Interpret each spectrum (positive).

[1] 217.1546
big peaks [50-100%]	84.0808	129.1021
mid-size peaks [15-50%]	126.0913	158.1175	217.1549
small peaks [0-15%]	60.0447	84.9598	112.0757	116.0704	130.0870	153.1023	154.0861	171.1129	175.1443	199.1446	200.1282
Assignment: Level 3: related to the [M+H]+ ion of N-alpha-acetyllysine, CC(O)=NC(CCCCN)C(=O)O, with +C2H4 (+28.0313 Da). That gives C10H20N2O3 ([M+H]+). The scaffold is a hypothesis. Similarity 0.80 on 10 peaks. RT = 0.4 min.
Peak assignments: 84.0808: C5H10N+; 126.0913: C7H12NO+ (C3H9NO2 lost); 129.1021: C6H13N2O+ (C4H8O2 lost); 130.0870: C6H12NO2+ (C4H9NO lost); 153.1023: C8H13N2O+ (C2H8O2 lost); 154.0861: C8H12NO2+ (C2H9NO lost); 158.1175: C8H16NO2+ (C2H5NO lost); 171.1129: C8H15N2O2+ (C2H6O lost); 175.1443: C8H19N2O2+ (C2H2O lost); 199.1446: C10H19N2O2+ (H2O lost); 200.1282: C10H18NO3+ (NH3 lost); 217.1549: C10H21N2O3+ (precursor)

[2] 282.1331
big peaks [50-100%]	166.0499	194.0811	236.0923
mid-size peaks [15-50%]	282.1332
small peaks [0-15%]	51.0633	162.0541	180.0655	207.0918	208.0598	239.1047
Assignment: Likely formula C14H19NO5 ([M+H]+, ion C14H20NO5+). RT = 4.4 min.
Structure candidates for C14H19NO5 [M+H]+, most likely first: CCOC(=O)CC(=O)c1[nH]c(C)c(C(=O)OCC)c1C, p=0.36; CCOC(=O)Cc1c(C(=O)OCC)[nH]c(C)c1C(C)=O, p=0.07; CCOC(=O)CC(=O)c1c(C)[nH]c(C(=O)OCC)c1C, p=0.06; CCOC(=O)c1[nH]c(C)c(C(=O)OC(C)C(C)=O)c1C, p=0.04; none of these, p=0.47
Peak assignments: 162.0541: C9H8NO2+; 166.0499: C8H8NO3+; 180.0655: C9H10NO3+; 194.0811: C10H12NO3+ (C4H8O2 lost); 208.0598: C10H10NO4+ (C4H10O lost); 236.0923: C12H14NO4+ (C2H6O lost); 282.1332: C14H20NO5+ (precursor)

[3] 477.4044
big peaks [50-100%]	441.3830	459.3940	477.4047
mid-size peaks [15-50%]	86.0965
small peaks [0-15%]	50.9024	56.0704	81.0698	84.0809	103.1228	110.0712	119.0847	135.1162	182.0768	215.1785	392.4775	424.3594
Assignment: Likely formula C29H52N2O3 ([M+H]+, ion C29H53N2O3+). Class: Steroids and steroid derivatives. RT = 4.7 min.
Structure candidates for C29H52N2O3 [M+H]+, most likely first: CC(CCC(=O)NCCCCCN)C1CCC2C3CC(O)C4CC(O)CCC4(C)C3CCC12C (in silico), p=0.10; CC(CCC(=O)NCCCN(C)C)C1CCC2C3CCC4CC(O)CCC4(C)C3CC(O)C12C, p=0.05; none of these, p=0.85
Peak assignments: 81.0698: C6H9+; 84.0809: C5H10N+; 86.0965: C5H12N+; 103.1228: C5H15N2+; 215.1785: C16H23+; 441.3830: C29H49N2O+ (2 H2O lost); 459.3940: C29H51N2O2+ (H2O lost); 477.4047: C29H53N2O3+ (precursor)

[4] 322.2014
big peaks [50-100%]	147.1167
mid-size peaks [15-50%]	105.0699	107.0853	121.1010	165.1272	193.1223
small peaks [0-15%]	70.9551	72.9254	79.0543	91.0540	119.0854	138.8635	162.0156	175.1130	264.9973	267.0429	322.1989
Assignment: Ion formula C18H28NO4+; adduct and structure open. RT = 3.6 min.
Peak assignments: 79.0543: C6H7+; 91.0540: C7H7+; 105.0699: C8H9+; 107.0853: C8H11+; 119.0854: C9H11+; 121.1010: C9H13+; 147.1167: C11H15+; 165.1272: C11H17O+; 193.1223: C12H17O2+; 322.1989: C18H28NO4+ (precursor)

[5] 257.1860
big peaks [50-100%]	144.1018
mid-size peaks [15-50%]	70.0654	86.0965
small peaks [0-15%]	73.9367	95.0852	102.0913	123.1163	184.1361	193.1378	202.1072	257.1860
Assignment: Likely formula C13H24N2O3 ([M+H]+, ion C13H25N2O3+). Class: Carboxylic acids and derivatives. RT = 2.8 min.
Structure candidates for C13H24N2O3 [M+H]+, most likely first: CCOC(=O)C1CCCN1C(=O)C(N)C(C)CC, p=0.45; none of these, p=0.55
Peak assignments: 70.0654: C4H8N+; 86.0965: C5H12N+; 102.0913: C5H12NO+; 123.1163: C9H15+; 144.1018: C7H14NO2+; 257.1860: C13H25N2O3+ (precursor)

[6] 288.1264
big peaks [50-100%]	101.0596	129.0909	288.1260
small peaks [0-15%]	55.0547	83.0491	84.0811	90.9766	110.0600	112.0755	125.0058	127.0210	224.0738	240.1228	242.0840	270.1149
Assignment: Formula only (level 4): C13H21NO4S, [M+H]+. RT = 3.9 min.
Peak assignments: 55.0547: C4H7+; 83.0491: C5H7O+; 101.0596: C5H9O2+; 112.0755: C6H10NO+; 127.0210: C6H7OS+; 129.0909: C7H13O2+; 242.0840: C11H16NO3S+ (C2H6O lost); 288.1260: C13H22NO4S+ (precursor)

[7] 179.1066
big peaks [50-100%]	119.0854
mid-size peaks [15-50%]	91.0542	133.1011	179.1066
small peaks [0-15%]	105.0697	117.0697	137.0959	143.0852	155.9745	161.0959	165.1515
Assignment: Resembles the [M+H-H2O]+ spectrum of 3-hydroxy-4,6-nonadienoic acid (CCC=CC=CC(O)CC(=O)O, m/z 153.0910); the precursor differs by +C2H2. Ion formula C11H15O2+. Suggests C2H2 more (two carbons and a double bond). The link is tentative. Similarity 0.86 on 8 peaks. RT = 3.9 min.
Peak assignments: 91.0542: C7H7+ (C4H8O2 lost); 105.0697: C8H9+ (C3H6O2 lost); 117.0697: C9H9+ (C2H6O2 lost); 119.0854: C9H11+ (C2H4O2 lost); 133.1011: C10H13+ (CH2O2 lost); 137.0959: C9H13O+ (C2H2O lost); 143.0852: C11H11+ (2 H2O lost); 161.0959: C11H13O+ (H2O lost); 179.1066: C11H15O2+ (precursor)

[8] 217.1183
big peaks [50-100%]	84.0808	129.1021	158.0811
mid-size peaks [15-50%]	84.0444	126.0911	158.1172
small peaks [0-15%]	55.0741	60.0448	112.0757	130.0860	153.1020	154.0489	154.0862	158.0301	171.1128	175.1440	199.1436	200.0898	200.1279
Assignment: Likely formula C9H16N2O4 ([M+H]+, ion C9H17N2O4+). Class: Carboxylic acids and derivatives. RT = 0.5 min.
Peak assignments: 84.0444: C4H6NO+; 84.0808: C5H10N+; 112.0757: C6H10NO+; 126.0911: C7H12NO+ (C2H5NO3 lost); 129.1021: C6H13N2O+ (C3H4O3 lost); 153.1020: C8H13N2O+ (CH2O2 + H2O lost); 154.0862: C8H12NO2+ (CH5NO2 lost); 158.0811: C7H12NO3+ (C2H5NO lost); 158.1172: C8H16NO2+ (CHNO2 lost); 171.1128: C8H15N2O2+ (CH2O2 lost)

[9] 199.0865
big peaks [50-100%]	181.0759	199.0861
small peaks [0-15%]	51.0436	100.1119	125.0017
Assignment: Likely formula C12H10N2O ([M+H]+, ion C12H11N2O+). RT = 2.4 min.
Structure candidates for C12H10N2O [M+H]+, most likely first: 4-Nitrosodiphenylamine, O=Nc1ccc(Nc2ccccc2)cc1, p=0.27; OCc1nccc2c1[nH]c1ccccc12, p=0.03; none of these, p=0.70
Peak assignments: 181.0759: C12H9N2+ (H2O lost); 199.0861: C12H11N2O+ (precursor)

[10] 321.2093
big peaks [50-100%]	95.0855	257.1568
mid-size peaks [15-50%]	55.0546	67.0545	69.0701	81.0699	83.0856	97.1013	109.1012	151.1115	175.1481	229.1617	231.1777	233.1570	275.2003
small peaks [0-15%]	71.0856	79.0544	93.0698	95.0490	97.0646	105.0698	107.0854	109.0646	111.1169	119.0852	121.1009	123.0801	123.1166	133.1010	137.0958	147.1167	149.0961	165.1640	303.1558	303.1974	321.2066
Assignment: Formula C16H32O4S ([M+H]+), rings plus double bonds: 1. No structure assigned. RT = 4.7 min.
Peak assignments: 55.0546: C4H7+; 67.0545: C5H7+; 69.0701: C5H9+; 71.0856: C5H11+; 79.0544: C6H7+; 81.0699: C6H9+; 83.0856: C6H11+; 93.0698: C7H9+; 95.0490: C6H7O+; 95.0855: C7H11+; 97.0646: C6H9O+; 97.1013: C7H13+; 105.0698: C8H9+; 107.0854: C8H11+; 109.0646: C7H9O+; 109.1012: C8H13+; 111.1169: C8H15+; 119.0852: C9H11+; 121.1009: C9H13+; 123.0801: C8H11O+; 123.1166: C9H15+; 133.1010: C10H13+; 137.0958: C9H13O+; 147.1167: C11H15+; 149.0961: C10H13O+; 151.1115: C10H15O+; 165.1640: C12H21+; 175.1481: C13H19+; 229.1617: C13H25OS+ (C3H8O3 lost); 231.1777: C13H27OS+ (C3H6O3 lost); 233.1570: C12H25O2S+ (C4H8O2 lost); 257.1568: C14H25O2S+ (C2H8O2 lost); 321.2066: C16H33O4S+ (precursor)

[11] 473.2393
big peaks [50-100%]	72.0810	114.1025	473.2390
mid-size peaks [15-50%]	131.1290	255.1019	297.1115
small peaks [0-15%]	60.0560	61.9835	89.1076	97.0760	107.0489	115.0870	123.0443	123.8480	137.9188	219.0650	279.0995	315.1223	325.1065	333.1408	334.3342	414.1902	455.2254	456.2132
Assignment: Likely formula C24H32N4O6 ([M+H]+, ion C24H33N4O6+). RT = 3.1 min.
Peak assignments: 72.0810: C4H10N+; 97.0760: C5H9N2+; 107.0489: C7H7O+; 114.1025: C5H12N3+; 115.0870: C5H11N2O+; 131.1290: C5H15N4+; 219.0650: C12H11O4+; 255.1019: C16H15O3+; 297.1115: C18H17O4+; 315.1223: C18H19O5+; 325.1065: C19H17O5+; 414.1902: C23H28NO6+ (CH5N3 lost); 456.2132: C24H30N3O6+ (NH3 lost); 473.2390: C24H33N4O6+ (precursor)

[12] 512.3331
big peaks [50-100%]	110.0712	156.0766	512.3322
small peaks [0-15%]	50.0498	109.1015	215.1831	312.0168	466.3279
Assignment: Likely formula C26H45N3O7 ([M+H]+, ion C26H46N3O7+). RT = 4.2 min.
Peak assignments: 109.1015: C8H13+; 110.0712: C5H8N3+; 156.0766: C6H10N3O2+; 466.3279: C25H44N3O5+ (CH2O2 lost); 512.3322: C26H46N3O7+ (precursor)

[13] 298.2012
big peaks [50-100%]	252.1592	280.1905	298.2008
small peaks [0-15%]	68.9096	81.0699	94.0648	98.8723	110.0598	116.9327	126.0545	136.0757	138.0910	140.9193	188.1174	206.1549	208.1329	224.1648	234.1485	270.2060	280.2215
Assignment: Likely formula C16H27NO4 ([M+H]+, ion C16H28NO4+). RT = 4.2 min.
Structure candidates for C16H27NO4 [M+H]+, most likely first: CCCCCCCCCC(=O)C1=C(O)C(CCO)NC1=O, p=0.14; CCCCCCCCC(OC)=C1C(=O)NC(CCO)C1=O (in silico), p=0.03; none of these, p=0.83
Peak assignments: 110.0598: C6H8NO+; 136.0757: C8H10NO+; 138.0910: C8H12NO+; 206.1549: C13H20NO+ (C3H8O3 lost); 208.1329: C12H18NO2+ (C4H10O2 lost); 224.1648: C13H22NO2+ (C3H6O2 lost); 234.1485: C14H20NO2+ (C2H8O2 lost); 252.1592: C14H22NO3+ (C2H6O lost); 270.2060: C15H28NO3+ (CO lost); 280.1905: C16H26NO3+ (H2O lost); 298.2008: C16H28NO4+ (precursor)

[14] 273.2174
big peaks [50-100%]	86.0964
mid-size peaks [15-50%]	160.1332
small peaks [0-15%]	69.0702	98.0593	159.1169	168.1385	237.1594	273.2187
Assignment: Likely formula C14H28N2O3 ([M+H]+, ion C14H29N2O3+). Class: Carboxylic acids and derivatives. RT = 3.5 min.
Peak assignments: 69.0702: C5H9+; 86.0964: C5H12N+; 98.0593: C5H8NO+; 159.1169: C12H15+; 160.1332: C8H18NO2+; 168.1385: C10H18NO+; 273.2187: C14H29N2O3+ (precursor)

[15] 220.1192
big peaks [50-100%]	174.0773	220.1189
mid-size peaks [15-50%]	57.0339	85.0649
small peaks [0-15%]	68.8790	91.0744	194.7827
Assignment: Ion formula probably C10H14N5O+. RT = 0.5 min.
Peak assignments: 57.0339: C3H5O+; 85.0649: C5H9O+; 174.0773: C8H8N5+ (C2H6O lost); 220.1189: C10H14N5O+ (precursor)

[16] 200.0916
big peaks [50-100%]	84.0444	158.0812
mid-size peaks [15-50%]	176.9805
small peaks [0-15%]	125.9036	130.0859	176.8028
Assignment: Ion formula C9H14NO4+; adduct and structure open. RT = 0.6 min.
Structure candidates for C9H13NO4 [M+H]+, most likely first: ethyl (2R)-1-acetyl-5-oxopyrrolidine-2-carboxylate, CCOC(=O)C1CCC(=O)N1C(C)=O, p=0.38; ethyl 1-acetyl-4-oxopyrrolidine-3-carboxylate, CCOC(=O)C1CN(C(C)=O)CC1=O, p=0.05; none of these, p=0.57
Peak assignments: 84.0444: C4H6NO+; 130.0859: C6H12NO2+ (C3H2O2 lost); 158.0812: C7H12NO3+ (C2H2O lost)

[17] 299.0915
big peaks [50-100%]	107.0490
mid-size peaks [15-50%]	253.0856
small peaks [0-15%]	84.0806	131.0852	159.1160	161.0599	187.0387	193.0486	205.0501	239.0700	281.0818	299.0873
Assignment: Ion formula C17H15O5+; adduct and structure open. RT = 3.6 min.
Peak assignments: 107.0490: C7H7O+; 131.0852: C10H11+; 161.0599: C10H9O2+; 193.0486: C10H9O4+; 205.0501: C11H9O4+ (C6H6O lost); 239.0700: C15H11O3+ (C2H4O2 lost); 253.0856: C16H13O3+ (CH2O2 lost); 281.0818: C17H13O4+ (H2O lost)

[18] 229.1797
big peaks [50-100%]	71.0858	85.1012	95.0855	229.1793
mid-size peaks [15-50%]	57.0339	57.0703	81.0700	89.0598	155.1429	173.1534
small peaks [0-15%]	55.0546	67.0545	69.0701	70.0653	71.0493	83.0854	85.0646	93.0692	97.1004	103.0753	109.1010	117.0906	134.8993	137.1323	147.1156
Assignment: [M+H-H2O]+ of MG 10:0, C13H26O4. RT = 4.6 min.
Peak assignments: 55.0546: C4H7+; 57.0339: C3H5O+; 57.0703: C4H9+; 67.0545: C5H7+; 69.0701: C5H9+; 71.0858: C5H11+; 81.0700: C6H9+; 83.0854: C6H11+; 85.1012: C6H13+; 95.0855: C7H11+; 103.0753: C5H11O2+; 109.1010: C8H13+; 137.1323: C10H17+ (C3H8O3 lost); 155.1429: C10H19O+ (C3H6O2 lost); 173.1534: C10H21O2+ (C3H4O lost); 229.1793: C13H25O3+ (precursor)

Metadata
Source given for the study: environmental samples
Mass spectrometer: Q Exactive
Run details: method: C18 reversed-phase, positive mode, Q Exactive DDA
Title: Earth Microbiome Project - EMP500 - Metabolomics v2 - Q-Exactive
